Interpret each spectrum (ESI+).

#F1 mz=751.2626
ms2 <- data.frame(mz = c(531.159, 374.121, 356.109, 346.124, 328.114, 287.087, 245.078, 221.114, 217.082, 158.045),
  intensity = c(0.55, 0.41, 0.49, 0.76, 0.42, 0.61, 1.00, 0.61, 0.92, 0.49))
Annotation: Formula only (level 4): C38H35FN8O8, [M+H]+. Eluted at 0.7 min.

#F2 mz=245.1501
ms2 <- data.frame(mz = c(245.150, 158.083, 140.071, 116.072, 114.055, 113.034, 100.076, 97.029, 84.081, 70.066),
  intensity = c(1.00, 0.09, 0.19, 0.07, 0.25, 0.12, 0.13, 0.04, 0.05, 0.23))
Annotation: Fragments: 140.071 C7H10NO2+, 114.055 C5H8NO2+, 70.066 C4H8N+. Ion C11H21N2O4+, likely [M]+ of C11H21N2O4; structure open. Likely class: Carboxylic acids and derivatives. Eluted at 0.3 min.
Possible structures for C11H21N2O4 [M]+ (probability): 0.18 C[N+](C)(C)C(CO)C(=O)N1CCCC1C(=O)O (in silico) | 0.82 other

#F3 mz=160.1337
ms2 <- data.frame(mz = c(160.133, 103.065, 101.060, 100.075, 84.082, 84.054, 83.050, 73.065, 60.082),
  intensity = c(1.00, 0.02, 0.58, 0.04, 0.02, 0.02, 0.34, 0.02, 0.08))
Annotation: Fragments: 101.060 C5H9O2+, 83.050 C5H7O+, 73.065 C4H9O+, 60.082 C3H10N+. Composition C8H18NO2+; not identified further. Eluted at 0.3 min.

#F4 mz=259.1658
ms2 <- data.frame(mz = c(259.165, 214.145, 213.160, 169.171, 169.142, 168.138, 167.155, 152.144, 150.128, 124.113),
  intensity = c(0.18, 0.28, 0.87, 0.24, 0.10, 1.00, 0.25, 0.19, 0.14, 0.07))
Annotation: Ion C12H23N2O4+, likely [M+H]+ of C12H22N2O4; structure open. Eluted at 0.3 min.

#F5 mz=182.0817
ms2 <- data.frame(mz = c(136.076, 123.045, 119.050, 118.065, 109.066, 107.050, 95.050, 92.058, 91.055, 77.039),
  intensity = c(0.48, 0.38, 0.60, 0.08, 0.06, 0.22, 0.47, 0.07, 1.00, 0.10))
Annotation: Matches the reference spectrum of Tyrosine. Formula C9H11NO3, ion [M+H]+, structure NC(Cc1ccc(O)cc1)C(=O)O. Eluted at 0.4 min.

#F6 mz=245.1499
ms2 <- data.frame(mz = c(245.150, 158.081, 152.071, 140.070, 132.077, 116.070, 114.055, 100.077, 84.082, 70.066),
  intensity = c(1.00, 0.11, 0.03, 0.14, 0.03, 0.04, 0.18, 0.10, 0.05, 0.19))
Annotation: Ion C11H21N2O4+, likely [M]+ of C11H21N2O4; structure open. Eluted at 0.3 min.
Possible structures for C11H21N2O4 [M]+ (probability): 0.18 C[N+](C)(C)C(CO)C(=O)N1CCCC1C(=O)O (in silico) | 0.82 other

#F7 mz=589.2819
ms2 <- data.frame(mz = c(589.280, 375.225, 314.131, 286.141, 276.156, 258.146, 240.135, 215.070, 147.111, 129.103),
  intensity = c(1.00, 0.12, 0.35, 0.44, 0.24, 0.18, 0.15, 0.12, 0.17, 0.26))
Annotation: Not annotated. Eluted at 0.8 min.

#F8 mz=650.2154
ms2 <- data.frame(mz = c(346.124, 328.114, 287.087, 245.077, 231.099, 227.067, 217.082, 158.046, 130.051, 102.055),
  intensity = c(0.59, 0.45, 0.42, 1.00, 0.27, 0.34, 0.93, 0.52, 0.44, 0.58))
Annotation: Ion C24H36N5O16+, likely [M+H]+ of C24H35N5O16; structure open. Eluted at 0.6 min.
Possible structures for C24H35N5O16 [M+H]+ (probability): 0.19 CC(=O)NC(CC(=O)O)C(=O)NC(CCC(=O)O)C(=O)NC(CC(=O)O)C(=O)NC(CCC(=O)O)C(=O)NC(C(=O)O)C(C)O (in silico) | 0.81 other

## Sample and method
Source: Acinonyx jubatus
Instrument: maXis
Sample metadata: health: healthy; material: feces
Study: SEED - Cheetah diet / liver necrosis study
